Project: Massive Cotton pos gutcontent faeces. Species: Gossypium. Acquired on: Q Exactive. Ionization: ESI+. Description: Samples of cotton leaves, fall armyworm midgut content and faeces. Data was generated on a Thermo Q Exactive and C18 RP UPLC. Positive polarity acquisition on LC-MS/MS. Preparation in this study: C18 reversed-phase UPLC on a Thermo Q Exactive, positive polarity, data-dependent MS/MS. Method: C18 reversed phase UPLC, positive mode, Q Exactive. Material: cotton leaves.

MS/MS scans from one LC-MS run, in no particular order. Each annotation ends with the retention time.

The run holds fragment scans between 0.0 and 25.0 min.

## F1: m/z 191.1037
122.072 / 100 (C6H8N3+ (loss of C2H3N3)), 161.082 / 65, 151.098 / 55 (C7H11N4+ (loss of CN2)), 150.103 / 37, 110.072 / 34 (C5H8N3+ (loss of C3H3N3)), 109.076 / 28 (C6H9N2+ (loss of C2H2N4)), 97.076 / 28 (C5H9N2+ (loss of C3H2N4)), 111.092 / 26, 176.119 / 25, 152.082 / 25, 152.118 / 23, 70.066 / 22 (C4H8N+), 134.072 / 20 (C7H8N3+ (loss of CH3N3)), 124.087 / 19 (C6H10N3+ (loss of C2HN3)), 81.045 / 18 (C4H5N2+), 136.087 / 18 (C7H10N3+ (loss of CHN3)), 155.081 / 17, 83.061 / 16 (C4H7N2+), 152.101 / 16, 176.101 / 15, 163.098 / 15, 111.075 / 15
## F2: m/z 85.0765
85.077 / 100 (precursor), 68.050 / 13 (C4H6N+ (loss of NH3)), 58.066 / 9 (C3H8N+ (loss of HCN)), 66.100 / 1, 57.046 / 1 (C2H5N2+ (loss of C2H4)), 58.938 / 1
## F3: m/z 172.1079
126.103 / 100 (C6H12N3+ (loss of CH2O2)), 101.071 / 26 (C4H9N2O+ (loss of C3H5NO)), 126.067 / 25 (C5H8N3O+ (loss of C2H6O)), 100.051 / 23 (C3H6N3O+ (loss of C4H8O)), 59.061 / 22 (C2H7N2+), 85.040 / 19 (C3H5N2O+ (loss of C4H9NO)), 85.077 / 16 (C4H9N2+ (loss of C3H5NO2)), 56.050 / 13 (C3H6N+), 113.071 / 13 (C5H9N2O+ (loss of C2H5NO)), 87.056 / 12 (C3H7N2O+ (loss of C4H7NO)), 89.072 / 11 (C3H9N2O+ (loss of C4H5NO)), 98.072 / 11 (C4H8N3+ (loss of C3H6O2)), 172.108 / 10 (precursor), 83.061 / 9 (C4H7N2+ (loss of C3H7NO2)), 112.087 / 9 (C5H10N3+ (loss of C2H4O2)), 145.051 / 9, 130.061 / 9 (C4H8N3O2+ (loss of C3H6)), 72.045 / 8 (C3H6NO+), 109.076 / 5 (C6H9N2+ (loss of CH5NO2)), 70.066 / 5 (C4H8N+), 99.092 / 5 (C5H11N2+ (loss of C2H3NO2)), 95.061 / 5 (C5H7N2+ (loss of C2H7NO2))
## F4: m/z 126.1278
126.128 / 100 (precursor), 83.086 / 52 (C6H11+ (loss of C2H5N)), 55.055 / 18 (C4H7+ (loss of C4H9N)), 84.960 / 13, 94.012 / 3, 102.971 / 1, 75.078 / 1, 77.896 / 1
## F5: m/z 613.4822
613.482 / 100 (precursor), 95.086 / 24 (C7H11+), 335.258 / 22 (C21H35O3+), 81.070 / 20 (C6H9+), 261.221 / 17 (C18H29O+), 109.102 / 16 (C8H13+), 67.055 / 15 (C5H7+), 121.101 / 14 (C9H13+), 135.117 / 13 (C10H15+), 595.472 / 12 (C39H63O4+ (loss of H2O)), 259.206 / 12 (C18H27O+), 159.117 / 12 (C12H15+), 173.133 / 12 (C13H17+), 147.117 / 11 (C11H15+), 161.133 / 11 (C12H17+), 337.274 / 11 (C21H37O3+), 93.070 / 11 (C7H9+), 107.086 / 10 (C8H11+), 133.101 / 10 (C10H13+), 149.133 / 9 (C11H17+), 119.086 / 9 (C9H11+), 145.101 / 9 (C11H13+)
## F6: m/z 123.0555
82.053 / 100, 123.056 / 90 (precursor), 81.045 / 33 (C4H5N2+ (loss of C2H2O)), 96.056 / 11, 54.035 / 9 (C3H4N+ (loss of C3H3NO)), 96.064 / 9, 95.061 / 7 (C5H7N2+ (loss of CO)), 80.050 / 4 (C5H6N+ (loss of HNCO)), 106.048 / 4, 96.081 / 4, 55.030 / 4, 96.069 / 3, 83.056 / 3, 108.056 / 3, 81.070 / 3, 106.065 / 3, 68.050 / 3, 67.030 / 2, 70.066 / 2
## F7: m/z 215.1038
173.082 / 100 (C9H9N4+ (loss of CH2N2)), 215.104 / 92 (precursor), 174.077 / 48 (C8H8N5+ (loss of C2H3N)), 174.090 / 37 (C9H10N4+•), 133.064 / 35 (C7H7N3+•), 188.093 / 27 (C9H10N5+ (loss of HCN)), 147.067 / 23 (C7H7N4+ (loss of C3H4N2)), 175.086 / 15, 200.093 / 12, 92.037 / 11 (C5H4N2+•), 133.051 / 11 (C6H5N4+ (loss of C4H6N2)), 198.077 / 9 (C10H8N5+ (loss of NH3)), 135.067 / 9, 120.056 / 9 (C6H6N3+ (loss of C4H5N3)), 159.066 / 9 (C8H7N4+ (loss of C2H4N2)), 150.103 / 9, 132.056 / 8 (C7H6N3+ (loss of C3H5N3)), 81.045 / 8 (C4H5N2+), 136.074 / 6, 122.071 / 6 (C6H8N3+ (loss of C4H3N3)), 146.071 / 6 (C8H8N3+ (loss of C2H3N3)), 161.082 / 6 (C8H9N4+ (loss of C2H2N2))
## F8: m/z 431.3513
167.070 / 100 (C9H11O3+), 431.352 / 53 (precursor), 151.075 / 21 (C9H11O2+), 207.102 / 16 (C12H15O3+), 193.086 / 15 (C11H13O3+), 57.071 / 13 (C4H9+), 71.086 / 12 (C5H11+), 165.091 / 11 (C10H13O2+), 179.070 / 8, 165.055 / 7 (C9H9O3+), 221.118 / 7 (C13H17O3+), 189.091 / 7 (C12H13O2+), 203.107 / 6 (C13H15O2+), 177.091 / 6 (C11H13O2+), 137.060 / 6 (C8H9O2+), 413.341 / 6 (C28H45O2+ (loss of H2O)), 181.086 / 6 (C10H13O3+), 85.102 / 5 (C6H13+), 217.122 / 5 (C14H17O2+), 109.102 / 5 (C8H13+), 81.070 / 5 (C6H9+), 69.070 / 4 (C5H9+)
## F9: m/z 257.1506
257.150 / 100 (precursor), 216.124 / 24 (C11H14N5+ (loss of C2H3N)), 175.097 / 20 (C9H11N4+ (loss of C4H6N2)), 215.104 / 15, 136.087 / 14 (C7H10N3+), 214.108 / 12, 163.097 / 11 (C8H11N4+ (loss of C5H6N2)), 240.125 / 11 (C13H14N5+ (loss of NH3)), 199.097 / 10, 134.071 / 10 (C7H8N3+), 122.071 / 9 (C6H8N3+), 216.088 / 9, 230.140 / 9, 148.087 / 9 (C8H10N3+), 189.113 / 9, 173.082 / 8 (C9H9N4+ (loss of C4H8N2)), 124.087 / 7 (C6H10N3+), 217.133 / 7 (C11H15N5+•), 110.071 / 6 (C5H8N3+), 161.082 / 6 (C8H9N4+ (loss of C5H8N2)), 149.082 / 6 (C7H9N4+), 95.061 / 6 (C5H7N2+)
## F10: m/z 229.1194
229.120 / 100 (precursor), 147.067 / 65 (C7H7N4+ (loss of C4H6N2)), 188.093 / 54 (C9H10N5+ (loss of C2H3N)), 161.082 / 19 (C8H9N4+ (loss of C3H4N2)), 187.098 / 16 (C10H11N4+ (loss of CH2N2)), 106.040 / 14 (C5H4N3+), 189.101 / 14 (C9H11N5+•), 149.082 / 12 (C7H9N4+ (loss of C4H4N2)), 188.105 / 12 (C10H12N4+•), 202.109 / 11 (C10H12N5+ (loss of HCN)), 212.093 / 8 (C11H10N5+ (loss of NH3)), 122.071 / 8 (C6H8N3+), 120.056 / 8 (C6H6N3+), 146.071 / 6 (C8H8N3+ (loss of C3H5N3)), 110.072 / 5 (C5H8N3+), 134.071 / 5 (C7H8N3+ (loss of C4H5N3)), 163.098 / 5 (C8H11N4+ (loss of C3H2N2)), 148.075 / 4, 173.082 / 4 (C9H9N4+ (loss of C2H4N2)), 95.061 / 4 (C5H7N2+), 206.103 / 4, 171.067 / 4 (C9H7N4+ (loss of C2H6N2))
## F11: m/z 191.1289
149.082 / 100 (C7H9N4+ (loss of C3H6)), 191.129 / 51 (precursor), 150.103 / 14 (C8H12N3+ (loss of C2H3N)), 108.056 / 13 (C5H6N3+ (loss of C5H9N)), 109.076 / 9 (C6H9N2+ (loss of C4H6N2)), 148.087 / 8 (C8H10N3+ (loss of C2H5N)), 122.071 / 7 (C6H8N3+ (loss of C4H7N)), 150.066 / 6, 150.086 / 5, 174.103 / 5 (C10H12N3+ (loss of NH3)), 95.061 / 5 (C5H7N2+ (loss of C5H8N2)), 97.077 / 4 (C5H9N2+ (loss of C5H6N2)), 151.110 / 4, 83.061 / 4 (C4H7N2+), 111.092 / 4, 136.087 / 4, 133.076 / 3, 81.045 / 3, 124.087 / 3, 107.061 / 3, 68.050 / 3, 123.092 / 3
## F12: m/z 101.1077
59.061 / 100 (C2H7N2+ (loss of C3H6)), 60.045 / 11, 58.029 / 10, 101.108 / 9 (precursor), 83.061 / 7, 56.050 / 5 (C3H6N+ (loss of C2H7N)), 58.066 / 4 (C3H8N+ (loss of C2H5N)), 84.081 / 4 (C5H10N+ (loss of NH3)), 84.069 / 2
## F13: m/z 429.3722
165.091 / 100 (C10H13O2+), 429.373 / 62 (precursor), 163.112 / 20 (C11H15O+), 205.122 / 14 (C13H17O2+), 191.107 / 11 (C12H15O2+), 177.091 / 11 (C11H13O2+), 219.138 / 9 (C14H19O2+), 149.096 / 9 (C10H13O+), 71.086 / 8 (C5H11+), 57.071 / 8 (C4H9+), 175.112 / 6 (C12H15O+), 85.102 / 5 (C6H13+), 95.086 / 4 (C7H11+), 201.128 / 4, 401.342 / 4, 233.153 / 3, 215.143 / 3, 109.101 / 3, 81.071 / 3, 187.112 / 3, 411.362 / 3, 69.070 / 3
## F14: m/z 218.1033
176.093 / 100 (C8H10N5+ (loss of C2H2O)), 218.104 / 91 (precursor), 180.077 / 75, 177.114 / 48, 136.087 / 41 (C7H10N3+ (loss of C3H2N2O)), 161.082 / 39 (C8H9N4+ (loss of C2H3NO)), 122.072 / 38 (C6H8N3+ (loss of C4H4N2O)), 201.113 / 35, 135.067 / 32 (C6H7N4+ (loss of C4H5NO)), 177.077 / 28 (C8H9N4O+ (loss of C2H3N)), 95.061 / 26 (C5H7N2+), 134.071 / 24 (C7H8N3+ (loss of C3H4N2O)), 159.067 / 23 (C8H7N4+ (loss of C2H5NO)), 149.082 / 22 (C7H9N4+ (loss of C3H3NO)), 191.129 / 19, 163.098 / 18 (C8H11N4+ (loss of C2HNO)), 175.098 / 17 (C9H11N4+ (loss of HNCO)), 97.076 / 17 (C5H9N2+), 83.061 / 16 (C4H7N2+), 81.045 / 15 (C4H5N2+), 176.118 / 14, 150.103 / 14 (C8H12N3+ (loss of C2N2O))

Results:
F1 (191.1037): Ion formula C8H11N6+; adduct and structure open. Another ion of the same compound would help confirm this. Observed at 23.1 min.
F2 (85.0765): Ion formula C4H9N2+; adduct and structure open. Estimated probability 1.00. Observed at 19.5 min.
Structure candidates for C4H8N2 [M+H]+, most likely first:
4-aminobutanenitrile, N#CCCCN, p=23%
3,4-dihydro-2H-pyrrol-5-amine, NC1=NCCC1, p=4%
none of these, p=73%
F3 (172.1079): Ion formula C7H14N3O2+; adduct and structure open. Estimated probability 0.95. Observed at 18.7 min.
F4 (126.1278): Ion formula C8H16N+; adduct and structure open. Estimated probability 1.00. Observed at 24.2 min.
F5 (613.4822): Likely formula C39H64O5 ([M+H]+, ion C39H65O5+). Estimated probability 0.98. Observed at 19.9 min.
F6 (123.0555): Ion formula C6H7N2O+; adduct and structure open. Observed at 21.4 min.
F7 (215.1038): Ion formula C10H11N6+; adduct and structure open. Another ion of the same compound would help confirm this. Estimated probability 0.94. Observed at 21.8 min.
F8 (431.3513): Ion formula C28H47O3+; adduct and structure open. Estimated probability 0.99. Observed at 20.4 min.
F9 (257.1506): Ion formula C13H17N6+; adduct and structure open. Another ion of the same compound would help confirm this. Observed at 22.7 min.
F10 (229.1194): Ion formula C11H13N6+; adduct and structure open. Another ion of the same compound would help confirm this. Observed at 19.7 min.
F11 (191.1289): Ion formula C10H15N4+; adduct and structure open. Estimated probability 0.99. Observed at 21.3 min.
F12 (101.1077): Likely formula C5H12N2 ([M+H]+, ion C5H13N2+). Observed at 21.1 min.
F13 (429.3722): Ion formula C29H49O2+; adduct and structure open. Likely class: Prenol lipids. Estimated probability 0.99. Observed at 21.3 min.
Structure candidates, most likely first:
Cc1c(C)c2c(c(C)c1O)C=CC(C)(CCCC(C)CCCC(C)CCCC(C)C)O2 as [M+H]+, p=12%
Tocopherylquinone, CC1=C(C)C(=O)C(CCC(C)(O)CCCC(C)CCCC(C)CCCC(C)C)=C(C)C1=O as [M+H-H2O]+, p=9%
Cc1c(C)c2c(c(C)c1O)CCC(C)(CCCC(C)CCCC(C)CCCC(C)(C)O)O2 as [M+H-H2O]+, p=4%
13-hydroxy-alpha-tocopherol, Cc1c(C)c2c(c(C)c1O)CCC(C)(CCCC(C)CCCC(C)CCCC(C)CO)O2 as [M+H-H2O]+, p=3%
none of these, p=72%
F14 (218.1033): Ion formula C10H12N5O+; adduct and structure open. Another ion of the same compound would help confirm this. Estimated probability 0.91. Observed at 20.8 min.
